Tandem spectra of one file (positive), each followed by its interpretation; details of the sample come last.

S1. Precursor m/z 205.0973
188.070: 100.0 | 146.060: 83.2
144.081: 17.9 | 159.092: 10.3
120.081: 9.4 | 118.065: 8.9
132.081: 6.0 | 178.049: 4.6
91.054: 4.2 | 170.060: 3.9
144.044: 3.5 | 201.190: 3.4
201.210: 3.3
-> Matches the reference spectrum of Tryptophan. Formula C11H12N2O2, ion [M+H]+, structure NC(Cc1c[nH]c2ccccc12)C(=O)O. Ambiguous: O=C(O)CNCc1c[nH]c2ccccc12 fits too. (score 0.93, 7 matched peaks). Retention time: 48 s.
Peak formulas, by exact mass: 188.070: C11H10NO2+ loss of NH3; 170.060: C11H8NO+ loss of H2O + NH3; 159.092: C10H11N2+ loss of CH2O2; 146.060: C9H8NO+ loss of C2H5NO; 144.081: C10H10N+ loss of CH3NO2; 132.081: C9H10N+ loss of C2H3NO2; 118.065: C8H8N+ loss of C3H5NO2

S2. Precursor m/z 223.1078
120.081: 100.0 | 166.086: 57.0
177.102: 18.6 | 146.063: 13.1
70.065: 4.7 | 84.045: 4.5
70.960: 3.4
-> Glycyl-phenylalanine, NCC(=O)NC(Cc1ccccc1)C(=O)O or a close isomer (C11H14N2O3, [M+H]+). Retention time: 48 s.
Candidates for C11H14N2O3 [M+H]+, with the chance of each: Glycyl-phenylalanine, NCC(=O)NC(Cc1ccccc1)C(=O)O (92%); other (8%)
Peak formulas, by exact mass: 177.102: C10H13N2O+ loss of CH2O2; 166.086: C9H12NO2+ loss of C2H3NO; 120.081: C8H10N+; 84.045: C4H6NO+; 70.065: C4H8N+

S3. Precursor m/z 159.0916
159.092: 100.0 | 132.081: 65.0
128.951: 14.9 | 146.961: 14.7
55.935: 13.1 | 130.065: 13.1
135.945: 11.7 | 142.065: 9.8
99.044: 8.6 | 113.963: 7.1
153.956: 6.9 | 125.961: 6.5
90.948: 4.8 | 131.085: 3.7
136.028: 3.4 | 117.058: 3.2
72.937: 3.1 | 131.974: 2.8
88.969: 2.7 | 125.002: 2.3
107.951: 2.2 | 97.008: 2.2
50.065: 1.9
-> Composition C10H11N2+; not identified further. Retention time: 51 s.
Peak formulas, by exact mass: 159.092: precursor; 142.065: C10H8N+ loss of NH3; 132.081: C9H10N+ loss of HCN; 130.065: C9H8N+ loss of CH3N

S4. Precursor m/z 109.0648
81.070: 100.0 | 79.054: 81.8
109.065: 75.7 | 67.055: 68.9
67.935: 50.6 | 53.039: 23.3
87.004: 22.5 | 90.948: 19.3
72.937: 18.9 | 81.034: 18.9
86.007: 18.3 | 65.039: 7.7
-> Composition C7H9O+; not identified further. Possibly formed in the source. Retention time: 57 s.
Peak formulas, by exact mass: 109.065: precursor; 81.070: C6H9+ loss of CO; 81.034: C5H5O+ loss of C2H4; 79.054: C6H7+ loss of CH2O; 67.055: C5H7+ loss of C2H2O; 65.039: C5H5+ loss of C2H4O; 53.039: C4H5+ loss of C3H4O

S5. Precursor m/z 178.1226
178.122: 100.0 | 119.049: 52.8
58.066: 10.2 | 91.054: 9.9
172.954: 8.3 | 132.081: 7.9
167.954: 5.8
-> Composition C11H16NO+; not identified further. Retention time: 57 s.
Candidates for C11H16NO [M]+, with the chance of each: (3-formylphenyl)methyl-trimethylazanium, C[N+](C)(C)Cc1cccc(C=O)c1 (34%); (2-formylphenyl)methyl-trimethylazanium, C[N+](C)(C)Cc1ccccc1C=O (27%); trimethyl(phenacyl)azanium, C[N+](C)(C)CC(=O)c1ccccc1 (16%); (4-formylphenyl)methyl-trimethylazanium, C[N+](C)(C)Cc1ccc(C=O)cc1 (4%); other (19%)
Peak formulas, by exact mass: 178.122: precursor; 132.081: C9H10N+ loss of C2H6O; 119.049: C8H7O+ loss of C3H9N; 91.054: C7H7+ loss of C4H9NO; 58.066: C3H8N+

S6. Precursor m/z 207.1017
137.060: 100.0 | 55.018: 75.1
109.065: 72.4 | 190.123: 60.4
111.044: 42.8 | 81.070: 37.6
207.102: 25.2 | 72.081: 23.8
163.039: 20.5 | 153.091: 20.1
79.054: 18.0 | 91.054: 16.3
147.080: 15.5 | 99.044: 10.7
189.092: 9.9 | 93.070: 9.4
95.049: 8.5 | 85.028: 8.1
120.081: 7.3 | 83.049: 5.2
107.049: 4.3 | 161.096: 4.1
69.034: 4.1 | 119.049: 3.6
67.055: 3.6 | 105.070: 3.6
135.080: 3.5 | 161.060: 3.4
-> Composition C12H15O3+; not identified further. Retention time: 66 s.
Peak formulas, by exact mass: 207.102: precursor; 189.092: C12H13O2+ loss of H2O; 163.039: C9H7O3+ loss of C3H8; 161.096: C11H13O+ loss of CH2O2; 153.091: C9H13O2+ loss of C3H2O; 147.080: C10H11O+ loss of C2H4O2; 137.060: C8H9O2+ loss of C4H6O; 111.044: C6H7O2+ loss of C6H8O; 109.065: C7H9O+ loss of C5H6O2; 107.049: C7H7O+; 99.044: C5H7O2+; 95.049: C6H7O+; 93.070: C7H9+; 91.054: C7H7+; 85.028: C4H5O2+; 83.049: C5H7O+; 81.070: C6H9+; 79.054: C6H7+; 69.034: C4H5O+; 55.018: C3H3O+

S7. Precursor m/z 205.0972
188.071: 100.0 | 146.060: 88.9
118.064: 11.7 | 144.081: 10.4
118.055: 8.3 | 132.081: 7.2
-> [M+H]+ of Tryptophan (C11H12N2O2); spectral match. NC(Cc1c[nH]c2ccccc12)C(=O)O The isomer O=C(O)CNCc1c[nH]c2ccccc12 fits about as well. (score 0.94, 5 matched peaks). Retention time: 71 s.
Peak formulas, by exact mass: 188.071: C11H10NO2+ loss of NH3; 146.060: C9H8NO+ loss of C2H5NO; 144.081: C10H10N+ loss of CH3NO2; 132.081: C9H10N+ loss of C2H3NO2

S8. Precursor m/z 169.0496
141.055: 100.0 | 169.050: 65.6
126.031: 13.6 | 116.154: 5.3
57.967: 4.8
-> Likely formula C8H8O4 ([M+H]+, ion C8H9O4+). Retention time: 74 s.
Candidates for C8H8O4 [M+H]+, with the chance of each: 3-methoxy-6-methylcyclohex-5-ene-1,2,4-trione, COC1C(=O)C=C(C)C(=O)C1=O (33%); 3-hydroxy-4-methoxy-6-oxocyclohexa-2,4-diene-1-carbaldehyde, COC1=CC(=O)C(C=O)C=C1O (10%); (3-hydroxy-4-methoxyphenyl) formate, COc1ccc(OC=O)cc1O (3%); other (54%)
Peak formulas, by exact mass: 169.050: precursor; 141.055: C7H9O3+ loss of CO; 126.031: C6H6O3+•

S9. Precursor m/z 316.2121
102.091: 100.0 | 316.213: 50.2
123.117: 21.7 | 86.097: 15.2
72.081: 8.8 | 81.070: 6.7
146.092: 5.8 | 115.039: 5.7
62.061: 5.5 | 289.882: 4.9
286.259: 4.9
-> Likely formula C16H29NO5 ([M+H]+, ion C16H30NO5+). Retention time: 114 s.
Candidates for C16H29NO5 [M+H]+, with the chance of each: COC(=O)CCC(=O)OCCN1C(C)(C)CC(O)CC1(C)C (10%); CC1(C)CC(OC(=O)CCCC(=O)O)CC(C)(C)N1CCO (in silico) (4%); COC(=O)CCC(=O)OC1CC(C)(C)N(CCO)C(C)(C)C1 (in silico) (4%); other (82%)
Peak formulas, by exact mass: 316.213: precursor; 123.117: C9H15+; 115.039: C5H7O3+; 102.091: C5H12NO+; 86.097: C5H12N+; 81.070: C6H9+; 72.081: C4H10N+; 62.061: C2H8NO+

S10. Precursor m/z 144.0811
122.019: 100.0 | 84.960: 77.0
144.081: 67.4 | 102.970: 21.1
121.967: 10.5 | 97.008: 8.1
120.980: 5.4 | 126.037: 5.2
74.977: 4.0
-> Not annotated. Retention time: 117 s.

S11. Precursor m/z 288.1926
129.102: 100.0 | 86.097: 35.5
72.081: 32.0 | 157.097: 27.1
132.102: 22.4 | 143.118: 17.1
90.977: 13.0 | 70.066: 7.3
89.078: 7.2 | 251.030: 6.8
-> Likely formula C13H25N3O4 ([M+H]+, ion C13H26N3O4+). Retention time: 127 s.
Candidates for C13H25N3O4 [M+H]+, with the chance of each: Gly-Val-Leu, CC(C)CC(NC(=O)C(NC(=O)CN)C(C)C)C(=O)O (32%); Gly-Val-Ile, CCC(C)C(NC(=O)C(NC(=O)CN)C(C)C)C(=O)O (7%); other (61%)
Peak formulas, by exact mass: 157.097: C7H13N2O2+; 143.118: C7H15N2O+; 132.102: C6H14NO2+; 129.102: C6H13N2O+; 86.097: C5H12N+; 72.081: C4H10N+; 70.066: C4H8N+

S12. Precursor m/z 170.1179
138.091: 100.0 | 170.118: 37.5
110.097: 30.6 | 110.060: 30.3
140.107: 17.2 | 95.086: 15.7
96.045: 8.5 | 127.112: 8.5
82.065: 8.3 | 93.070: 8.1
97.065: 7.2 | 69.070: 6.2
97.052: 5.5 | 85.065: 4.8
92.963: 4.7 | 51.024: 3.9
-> Composition C9H16NO2+; not identified further. Retention time: 132 s.
Peak formulas, by exact mass: 170.118: precursor; 140.107: C8H14NO+ loss of CH2O; 138.091: C8H12NO+ loss of CH4O; 127.112: C8H15O+ loss of HNCO; 110.097: C7H12N+ loss of C2H4O2; 110.060: C6H8NO+ loss of C3H8O; 97.065: C6H9O+ loss of C3H7NO; 96.045: C5H6NO+ loss of C4H10O; 95.086: C7H11+ loss of C2H5NO2; 93.070: C7H9+ loss of C2H7NO2; 85.065: C5H9O+ loss of C4H7NO; 82.065: C5H8N+ loss of C4H8O2; 69.070: C5H9+

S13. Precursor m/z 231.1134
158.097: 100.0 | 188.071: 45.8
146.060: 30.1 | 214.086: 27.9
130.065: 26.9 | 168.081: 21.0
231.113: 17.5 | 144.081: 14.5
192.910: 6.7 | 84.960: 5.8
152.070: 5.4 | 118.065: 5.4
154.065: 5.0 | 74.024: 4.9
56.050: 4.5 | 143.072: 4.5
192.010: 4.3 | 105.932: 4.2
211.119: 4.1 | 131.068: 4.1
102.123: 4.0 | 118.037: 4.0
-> Neutral formula C13H14N2O2 ([M+H]+); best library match Tetrahydroharman-3-carboxylic acid, SMILES CC1NC(C(=O)O)Cc2c1[nH]c1ccccc21. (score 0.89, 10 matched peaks). Retention time: 134 s.
Peak formulas, by exact mass: 231.113: precursor; 214.086: C13H12NO2+ loss of NH3; 188.071: C11H10NO2+ loss of C2H5N; 168.081: C12H10N+ loss of CH5NO2; 158.097: C11H12N+ loss of C2H3NO2; 154.065: C11H8N+ loss of C2H7NO2; 146.060: C9H8NO+ loss of C4H7NO; 144.081: C10H10N+ loss of C3H5NO2; 130.065: C9H8N+ indolylmethyl (quinolinium); 118.065: C8H8N+

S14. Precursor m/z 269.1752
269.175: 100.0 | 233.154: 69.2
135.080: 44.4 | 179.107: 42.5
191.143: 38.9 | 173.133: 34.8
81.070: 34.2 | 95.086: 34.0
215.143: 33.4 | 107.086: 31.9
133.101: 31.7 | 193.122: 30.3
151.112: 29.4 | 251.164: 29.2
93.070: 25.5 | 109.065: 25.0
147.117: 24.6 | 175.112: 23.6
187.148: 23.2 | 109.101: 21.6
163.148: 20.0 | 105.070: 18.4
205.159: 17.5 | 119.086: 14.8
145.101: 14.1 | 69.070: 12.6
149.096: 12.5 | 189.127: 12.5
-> Likely formula C15H24O4 ([M+H]+, ion C15H25O4+). Retention time: 138 s.
Candidates for C15H24O4 [M+H]+, with the chance of each: Deoxydihydro-artemisinin, CC1CCC2C(C)C(O)OC3OC4(C)CCC1C32O4 (10%); CC1CCC2C(C)COC3OC4(C)CCC1C32OO4 (3%); other (87%)
Peak formulas, by exact mass: 269.175: precursor; 251.164: C15H23O3+ loss of H2O; 233.154: C15H21O2+ loss of 2 H2O; 215.143: C15H19O+ loss of 3 H2O; 205.159: C14H21O+ loss of CH2O2 + H2O; 193.122: C12H17O2+ loss of C3H8O2; 191.143: C13H19O+ loss of C2H6O3; 189.127: C13H17O+ loss of C2H8O3; 187.148: C14H19+ loss of CH6O4; 179.107: C11H15O2+ loss of C4H10O2; 175.112: C12H15O+ loss of C3H10O3; 173.133: C13H17+ loss of C2H8O4; 163.148: C12H19+; 151.112: C10H15O+; 149.096: C10H13O+; 147.117: C11H15+; 145.101: C11H13+; 135.080: C9H11O+; 119.086: C9H11+; 109.101: C8H13+; 109.065: C7H9O+; 107.086: C8H11+; 105.070: C8H9+; 95.086: C7H11+; 93.070: C7H9+; 81.070: C6H9+; 69.070: C5H9+

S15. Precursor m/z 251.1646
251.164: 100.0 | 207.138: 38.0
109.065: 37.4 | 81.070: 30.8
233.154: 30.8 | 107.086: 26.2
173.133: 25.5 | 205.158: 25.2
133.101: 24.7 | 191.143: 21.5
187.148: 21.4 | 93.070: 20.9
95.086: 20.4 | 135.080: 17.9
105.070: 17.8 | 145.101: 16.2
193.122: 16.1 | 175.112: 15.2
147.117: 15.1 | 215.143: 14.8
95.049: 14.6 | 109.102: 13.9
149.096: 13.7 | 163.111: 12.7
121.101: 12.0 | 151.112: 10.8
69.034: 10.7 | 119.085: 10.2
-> Composition C15H23O3+; not identified further. Possibly an in-source product of S14. Retention time: 139 s.
Peak formulas, by exact mass: 251.164: precursor; 233.154: C15H21O2+ loss of H2O; 215.143: C15H19O+ loss of 2 H2O; 207.138: C13H19O2+ loss of C2H4O; 205.158: C14H21O+ loss of CH2O2; 193.122: C12H17O2+ loss of C3H6O; 191.143: C13H19O+ loss of C2H4O2; 187.148: C14H19+ loss of CH2O2 + H2O; 175.112: C12H15O+ loss of C3H8O2; 173.133: C13H17+ loss of C2H6O3; 163.111: C11H15O+ loss of C4H8O2; 151.112: C10H15O+; 149.096: C10H13O+; 147.117: C11H15+; 145.101: C11H13+; 135.080: C9H11O+; 119.085: C9H11+; 109.102: C8H13+; 109.065: C7H9O+; 107.086: C8H11+; 105.070: C8H9+; 95.086: C7H11+; 95.049: C6H7O+; 93.070: C7H9+; 81.070: C6H9+; 69.034: C4H5O+

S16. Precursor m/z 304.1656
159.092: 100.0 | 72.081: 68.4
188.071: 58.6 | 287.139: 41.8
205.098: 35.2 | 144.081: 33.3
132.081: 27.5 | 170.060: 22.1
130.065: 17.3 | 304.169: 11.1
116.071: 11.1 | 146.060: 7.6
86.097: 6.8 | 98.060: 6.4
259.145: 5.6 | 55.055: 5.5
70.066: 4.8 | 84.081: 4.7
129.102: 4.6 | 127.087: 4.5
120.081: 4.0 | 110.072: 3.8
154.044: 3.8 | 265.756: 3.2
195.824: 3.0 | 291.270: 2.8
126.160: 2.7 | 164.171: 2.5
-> Formula C16H21N3O3, ion [M+H]+. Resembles Val-trp (CC(C)C(N)C(=O)NC(Cc1c[nH]c2ccccc12)C(=O)O) but not peak for peak; possibly an isomer. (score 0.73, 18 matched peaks). Retention time: 140 s.
Peak formulas, by exact mass: 304.169: precursor; 287.139: C16H19N2O3+ loss of NH3; 205.098: C11H13N2O2+ loss of C5H9NO; 188.071: C11H10NO2+; 170.060: C11H8NO+; 159.092: C10H11N2+; 146.060: C9H8NO+; 144.081: C10H10N+; 132.081: C9H10N+; 130.065: C9H8N+; 129.102: C6H13N2O+; 127.087: C6H11N2O+; 120.081: C8H10N+; 116.071: C5H10NO2+; 110.072: C5H8N3+; 86.097: C5H12N+; 84.081: C5H10N+; 72.081: C4H10N+; 70.066: C4H8N+; 55.055: C4H7+

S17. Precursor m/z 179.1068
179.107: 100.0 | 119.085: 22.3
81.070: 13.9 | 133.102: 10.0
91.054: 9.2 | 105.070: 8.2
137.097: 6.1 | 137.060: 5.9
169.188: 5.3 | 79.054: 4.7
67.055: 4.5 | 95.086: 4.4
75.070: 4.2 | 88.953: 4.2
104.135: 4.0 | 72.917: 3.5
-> Composition C11H15O2+; not identified further. Retention time: 142 s.
Candidates, with the chance of each: Loliolide, CC1(C)CC(O)CC2(C)OC(=O)C=C12 as [M+H-H2O]+ (24%); nona-2,4,6,8-tetraenyl acetate, C=CC=CC=CC=CCOC(C)=O as [M+H]+ (3%); other (73%)
Peak formulas, by exact mass: 179.107: precursor; 137.097: C9H13O+ loss of C2H2O; 137.060: C8H9O2+ loss of C3H6; 119.085: C9H11+ loss of C2H4O2; 105.070: C8H9+ loss of C3H6O2; 95.086: C7H11+ loss of C4H4O2; 91.054: C7H7+ loss of C4H8O2; 81.070: C6H9+ loss of C5H6O2; 79.054: C6H7+; 67.055: C5H7+

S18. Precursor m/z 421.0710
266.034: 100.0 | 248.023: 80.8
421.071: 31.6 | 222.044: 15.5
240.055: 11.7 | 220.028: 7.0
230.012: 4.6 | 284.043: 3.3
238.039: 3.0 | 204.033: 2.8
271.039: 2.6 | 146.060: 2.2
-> No confident match or formula. Retention time: 144 s.

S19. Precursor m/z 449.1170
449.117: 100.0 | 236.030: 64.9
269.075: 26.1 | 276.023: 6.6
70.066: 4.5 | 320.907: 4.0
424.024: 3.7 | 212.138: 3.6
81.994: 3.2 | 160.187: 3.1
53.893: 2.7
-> Unassigned. Retention time: 145 s.

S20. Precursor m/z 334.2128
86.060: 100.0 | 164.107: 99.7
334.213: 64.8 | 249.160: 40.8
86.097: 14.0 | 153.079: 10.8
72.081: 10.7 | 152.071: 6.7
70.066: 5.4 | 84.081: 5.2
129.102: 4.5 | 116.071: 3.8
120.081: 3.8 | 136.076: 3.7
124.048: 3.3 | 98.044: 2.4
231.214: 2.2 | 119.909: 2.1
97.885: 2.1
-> Likely formula C18H27N3O3 ([M+H]+, ion C18H28N3O3+). Retention time: 148 s.
Peak formulas, by exact mass: 334.213: precursor; 249.160: C14H21N2O2+ loss of C4H7NO; 164.107: C10H14NO+; 153.079: C8H11NO2+•; 152.071: C8H10NO2+; 129.102: C6H13N2O+; 86.097: C5H12N+; 86.060: C4H8NO+; 84.081: C5H10N+; 72.081: C4H10N+; 70.066: C4H8N+

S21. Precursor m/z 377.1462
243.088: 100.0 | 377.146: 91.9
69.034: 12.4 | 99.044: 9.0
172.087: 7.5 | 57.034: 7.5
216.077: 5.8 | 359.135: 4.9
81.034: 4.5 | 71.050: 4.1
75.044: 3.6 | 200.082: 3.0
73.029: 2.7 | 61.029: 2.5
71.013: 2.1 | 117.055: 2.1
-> Level 2: Riboflavin | C17H20N4O6 | [M+H]+ | C(O)C(O)C(O)C(O)Cn1c2nc(=O)[nH]c(=O)c-2nc2cc(C)c(C)cc21. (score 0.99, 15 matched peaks). Retention time: 151 s.
Peak formulas, by exact mass: 377.146: precursor; 359.135: C17H19N4O5+ loss of H2O; 243.088: C12H11N4O2+; 216.077: C11H10N3O2+; 200.082: C11H10N3O+; 172.087: C10H10N3+; 117.055: C5H9O3+; 99.044: C5H7O2+; 81.034: C5H5O+; 75.044: C3H7O2+; 73.029: C3H5O2+; 71.050: C4H7O+; 71.013: C3H3O2+; 69.034: C4H5O+; 61.029: C2H5O2+; 57.034: C3H5O+

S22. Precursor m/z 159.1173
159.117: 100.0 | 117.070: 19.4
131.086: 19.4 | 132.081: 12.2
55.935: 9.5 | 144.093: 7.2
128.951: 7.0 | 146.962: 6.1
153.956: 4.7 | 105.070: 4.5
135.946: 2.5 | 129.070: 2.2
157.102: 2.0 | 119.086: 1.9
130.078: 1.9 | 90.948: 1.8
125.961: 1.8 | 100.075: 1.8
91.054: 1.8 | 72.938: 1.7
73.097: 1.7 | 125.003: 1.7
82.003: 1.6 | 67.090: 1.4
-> Composition C12H15+; not identified further. Retention time: 153 s.
Candidates for C12H16O [M+H-H2O]+, with the chance of each: 4,6-dimethyl-1,2,3,4-tetrahydronaphthalen-1-ol, Cc1ccc2c(c1)C(C)CCC2O (9%); 1,6-dimethyl-3,4-dihydro-2H-naphthalen-1-ol, Cc1ccc2c(c1)CCCC2(C)O (9%); 4,5-dimethyl-1,2,3,4-tetrahydronaphthalen-1-ol, Cc1cccc2c1C(C)CCC2O (5%); 2,2,5-trimethyl-1,3-dihydroinden-1-ol, Cc1ccc2c(c1)CC(C)(C)C2O (3%); other (74%)
Peak formulas, by exact mass: 159.117: precursor; 144.093: C11H12+•; 131.086: C10H11+ loss of C2H4; 129.070: C10H9+ loss of C2H6; 119.086: C9H11+ loss of C3H4; 117.070: C9H9+ loss of C3H6; 105.070: C8H9+ loss of C4H6; 91.054: C7H7+ loss of C5H8

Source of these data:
Source given for the study: environmental samples
Acquired on: Q Exactive
Method: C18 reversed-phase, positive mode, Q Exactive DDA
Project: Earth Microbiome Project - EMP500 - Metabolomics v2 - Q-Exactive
